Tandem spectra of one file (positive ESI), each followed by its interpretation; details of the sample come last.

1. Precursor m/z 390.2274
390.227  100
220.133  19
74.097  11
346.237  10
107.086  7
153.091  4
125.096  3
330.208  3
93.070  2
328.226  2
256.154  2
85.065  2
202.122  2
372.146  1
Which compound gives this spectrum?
Composition C22H32NO5+; not identified further. Eluted at 4.0 min.

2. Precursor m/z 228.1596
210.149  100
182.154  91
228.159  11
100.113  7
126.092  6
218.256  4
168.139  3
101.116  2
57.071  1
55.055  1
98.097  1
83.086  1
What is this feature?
C12H22NO3+; most likely C12H21NO3 as [M+H]+. No structure assigned. Eluted at 4.9 min.

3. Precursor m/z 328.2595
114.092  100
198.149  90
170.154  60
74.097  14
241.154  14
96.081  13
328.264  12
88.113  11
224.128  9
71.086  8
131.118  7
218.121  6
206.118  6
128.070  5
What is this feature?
Composition C17H34N3O3+; not identified further. Eluted at 4.7 min.

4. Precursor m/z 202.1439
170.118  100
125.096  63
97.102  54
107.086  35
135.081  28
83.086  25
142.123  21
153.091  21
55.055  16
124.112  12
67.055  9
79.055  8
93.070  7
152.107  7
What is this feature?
Composition C10H20NO3+; not identified further. Class: Fatty Acyls. Eluted at 4.8 min.

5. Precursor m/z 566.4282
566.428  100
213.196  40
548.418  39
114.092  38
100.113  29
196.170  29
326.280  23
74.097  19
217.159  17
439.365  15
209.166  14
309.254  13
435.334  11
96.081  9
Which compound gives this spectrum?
C30H56N5O5+; most likely C30H55N5O5 as [M+H]+. No structure assigned. Class: Lactams. Eluted at 4.5 min.

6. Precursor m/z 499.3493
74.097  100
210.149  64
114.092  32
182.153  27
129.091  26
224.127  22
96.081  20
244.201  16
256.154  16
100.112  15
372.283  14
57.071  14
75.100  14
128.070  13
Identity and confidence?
C25H47N4O6+; most likely C25H46N4O6 as [M+H]+. No structure assigned. Eluted at 4.7 min.

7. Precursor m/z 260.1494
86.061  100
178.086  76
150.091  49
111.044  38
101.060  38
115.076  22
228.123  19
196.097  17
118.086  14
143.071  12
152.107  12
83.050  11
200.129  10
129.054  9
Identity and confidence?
C12H22NO5+; most likely C12H21NO5 as [M+H]+. No structure assigned. Eluted at 4.0 min.

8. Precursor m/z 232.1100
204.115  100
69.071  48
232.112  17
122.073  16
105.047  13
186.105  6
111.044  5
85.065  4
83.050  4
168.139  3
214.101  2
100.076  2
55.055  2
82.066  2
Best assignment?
Composition C11H19ClNO2+; not identified further. Eluted at 4.0 min.

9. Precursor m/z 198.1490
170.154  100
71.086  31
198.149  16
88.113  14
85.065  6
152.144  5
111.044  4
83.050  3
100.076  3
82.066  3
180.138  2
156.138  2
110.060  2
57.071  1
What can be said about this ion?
Composition C11H20NO2+; not identified further. Eluted at 4.0 min.

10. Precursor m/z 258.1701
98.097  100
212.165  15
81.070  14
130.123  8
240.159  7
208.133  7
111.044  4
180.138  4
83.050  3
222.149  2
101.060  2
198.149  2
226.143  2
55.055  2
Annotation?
Composition C13H24NO4+; not identified further. Eluted at 4.4 min.

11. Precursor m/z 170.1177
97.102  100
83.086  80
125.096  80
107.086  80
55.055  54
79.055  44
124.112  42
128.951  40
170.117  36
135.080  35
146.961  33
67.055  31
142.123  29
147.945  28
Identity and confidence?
Composition C9H16NO2+; not identified further. Possibly formed in the source. Eluted at 4.8 min.

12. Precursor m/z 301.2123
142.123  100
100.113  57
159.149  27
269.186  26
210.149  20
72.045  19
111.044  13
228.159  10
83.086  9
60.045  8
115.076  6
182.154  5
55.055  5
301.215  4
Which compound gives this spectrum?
C15H29N2O4+; most likely C15H28N2O4 as [M+H]+. No structure assigned. Class: Fatty Acyls. Eluted at 4.2 min.
Ranked candidates for C15H28N2O4 [M+H]+: CC(=O)NCCCCCCNC(=O)CCCCCC(=O)O (in silico): 6%; COC(=O)CCCCC(=O)NCCCCCCNC(C)=O (in silico): 6%; not listed: 88%

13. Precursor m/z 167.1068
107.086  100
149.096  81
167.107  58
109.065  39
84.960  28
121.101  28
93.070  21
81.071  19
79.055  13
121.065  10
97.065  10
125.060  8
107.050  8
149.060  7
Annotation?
Composition C10H15O2+; not identified further. Eluted at 3.7 min.

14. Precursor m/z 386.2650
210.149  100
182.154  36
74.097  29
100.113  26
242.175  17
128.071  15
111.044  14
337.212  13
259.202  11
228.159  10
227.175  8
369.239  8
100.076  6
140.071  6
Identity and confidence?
Composition C19H36N3O5+; not identified further. Eluted at 4.1 min.

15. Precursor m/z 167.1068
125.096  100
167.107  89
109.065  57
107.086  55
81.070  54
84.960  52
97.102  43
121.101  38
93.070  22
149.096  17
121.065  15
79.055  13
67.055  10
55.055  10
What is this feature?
Composition C10H15O2+; not identified further. Eluted at 4.5 min.

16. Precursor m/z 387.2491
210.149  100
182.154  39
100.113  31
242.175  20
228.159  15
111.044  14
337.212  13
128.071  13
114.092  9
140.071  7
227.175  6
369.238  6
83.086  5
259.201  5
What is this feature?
C19H35N2O6+; most likely C19H34N2O6 as [M+H]+. No structure assigned. Eluted at 4.7 min.

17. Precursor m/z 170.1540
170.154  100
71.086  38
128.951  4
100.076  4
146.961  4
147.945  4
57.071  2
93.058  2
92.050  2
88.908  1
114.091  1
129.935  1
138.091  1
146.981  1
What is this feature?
Composition C10H20NO+; not identified further. Possibly formed in the source. Eluted at 4.0 min.

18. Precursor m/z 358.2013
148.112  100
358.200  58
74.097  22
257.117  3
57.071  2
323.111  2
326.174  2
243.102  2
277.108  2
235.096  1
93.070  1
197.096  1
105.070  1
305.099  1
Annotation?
Tentative composition C21H28NO4+. Eluted at 3.8 min.

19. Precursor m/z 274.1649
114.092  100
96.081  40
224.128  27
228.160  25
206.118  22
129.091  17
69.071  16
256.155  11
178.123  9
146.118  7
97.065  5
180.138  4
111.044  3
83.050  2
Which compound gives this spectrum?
Composition C13H24NO5+; not identified further. Eluted at 4.2 min.

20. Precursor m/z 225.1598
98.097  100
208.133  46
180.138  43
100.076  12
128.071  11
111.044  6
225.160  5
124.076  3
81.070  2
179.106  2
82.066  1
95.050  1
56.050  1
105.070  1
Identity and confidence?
Composition C12H21N2O2+; not identified further. Eluted at 3.6 min.

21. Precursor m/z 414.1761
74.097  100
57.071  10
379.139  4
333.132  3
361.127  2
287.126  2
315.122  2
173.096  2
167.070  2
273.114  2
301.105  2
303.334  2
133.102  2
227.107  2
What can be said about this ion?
Composition C19H28NO9+; not identified further. Eluted at 3.9 min.

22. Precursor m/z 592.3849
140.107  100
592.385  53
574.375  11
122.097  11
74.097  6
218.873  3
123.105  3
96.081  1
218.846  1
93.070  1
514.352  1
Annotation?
Composition C33H54NO8+; not identified further. Eluted at 4.7 min.

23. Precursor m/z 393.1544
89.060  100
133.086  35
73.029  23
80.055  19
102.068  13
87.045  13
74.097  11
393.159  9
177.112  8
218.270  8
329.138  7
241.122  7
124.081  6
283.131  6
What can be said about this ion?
C20H25O8+; most likely C20H24O8 as [M+H]+. No structure assigned. Eluted at 4.4 min.

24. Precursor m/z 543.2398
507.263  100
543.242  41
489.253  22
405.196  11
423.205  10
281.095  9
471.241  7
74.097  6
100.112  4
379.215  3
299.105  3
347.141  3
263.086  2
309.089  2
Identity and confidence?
No annotation. Eluted at 4.1 min.

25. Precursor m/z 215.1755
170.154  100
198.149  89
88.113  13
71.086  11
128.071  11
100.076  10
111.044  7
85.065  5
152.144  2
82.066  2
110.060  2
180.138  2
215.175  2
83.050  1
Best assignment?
C11H23N2O2+; most likely C11H22N2O2 as [M+H]+. No structure assigned. Class: Fatty Acyls. Eluted at 4.0 min.
Ranked candidates for C11H22N2O2 [M+H]+: N'-pentylhexanediamide, CCCCCNC(=O)CCCCC(N)=O: 38%; CCC(C)CNC(=O)CCCCC(N)=O (in silico): 7%; N'-(3-methylbutyl)hexanediamide, CC(C)CCNC(=O)CCCCC(N)=O: 4%; not listed: 51%

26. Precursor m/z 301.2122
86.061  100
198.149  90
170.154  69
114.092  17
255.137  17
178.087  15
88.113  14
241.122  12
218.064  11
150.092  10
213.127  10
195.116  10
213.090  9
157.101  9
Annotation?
C15H29N2O4+; most likely C15H28N2O4 as [M+H]+. No structure assigned. Eluted at 4.6 min.

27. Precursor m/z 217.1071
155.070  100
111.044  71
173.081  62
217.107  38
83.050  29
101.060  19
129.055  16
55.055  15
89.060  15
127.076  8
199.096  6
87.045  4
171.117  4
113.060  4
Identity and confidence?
C10H17O5+; most likely C10H16O5 as [M+H]+. No structure assigned. Eluted at 3.8 min.
Ranked candidates: Lactone G (AA-DEG), O=C1CCCCC(=O)OCCOCCO1 as [M+H]+: 30%; bis(2-hydroxyethyl) hexanedioate, O=C(CCCCC(=O)OCCO)OCCO as [M+H-H2O]+: 14%; not listed: 56%

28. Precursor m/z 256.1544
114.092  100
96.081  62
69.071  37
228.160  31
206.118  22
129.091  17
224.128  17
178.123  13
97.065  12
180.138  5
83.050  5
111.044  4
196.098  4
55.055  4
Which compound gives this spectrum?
Composition C13H22NO4+; not identified further. Class: Fatty Acyls. Eluted at 4.2 min.

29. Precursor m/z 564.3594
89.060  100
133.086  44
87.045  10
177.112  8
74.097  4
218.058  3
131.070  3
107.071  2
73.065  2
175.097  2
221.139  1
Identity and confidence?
Tentative: dodecaethylene glycol (C24H50O13, [M+NH4]+), OCCOCCOCCOCCOCCOCCOCCOCCOCCOCCOCCOCCO, or a close isomer. Class: Organic oxygen compounds / Organooxygen compounds. Eluted at 3.7 min.

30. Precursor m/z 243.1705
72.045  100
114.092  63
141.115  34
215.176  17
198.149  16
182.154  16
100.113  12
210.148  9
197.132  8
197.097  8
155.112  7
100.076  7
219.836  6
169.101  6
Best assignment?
Tentative composition C12H23N2O3+. Eluted at 3.9 min.

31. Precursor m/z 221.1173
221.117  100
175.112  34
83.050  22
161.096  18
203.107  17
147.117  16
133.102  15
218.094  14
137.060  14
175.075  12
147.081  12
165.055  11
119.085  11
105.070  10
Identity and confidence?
Composition C13H17O3+; not identified further. Eluted at 4.8 min.

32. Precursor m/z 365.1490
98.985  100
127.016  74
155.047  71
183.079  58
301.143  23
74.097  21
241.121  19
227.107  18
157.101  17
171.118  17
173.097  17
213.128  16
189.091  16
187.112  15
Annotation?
Composition C12H31O8P2+; not identified further. Eluted at 4.5 min.

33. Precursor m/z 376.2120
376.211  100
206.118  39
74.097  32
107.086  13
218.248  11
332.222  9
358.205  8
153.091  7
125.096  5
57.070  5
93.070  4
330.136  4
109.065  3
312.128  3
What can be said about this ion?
Composition C21H30NO5+; not identified further. Eluted at 4.2 min.

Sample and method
Source given for the study: environmental samples
Acquired on: Q Exactive
Preparation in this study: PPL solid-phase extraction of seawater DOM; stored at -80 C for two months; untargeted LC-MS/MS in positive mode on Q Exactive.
Setting: shipboard incubation experiment
Material: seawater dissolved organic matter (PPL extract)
Method: LC-MS/MS positive mode, Q Exactive
Study: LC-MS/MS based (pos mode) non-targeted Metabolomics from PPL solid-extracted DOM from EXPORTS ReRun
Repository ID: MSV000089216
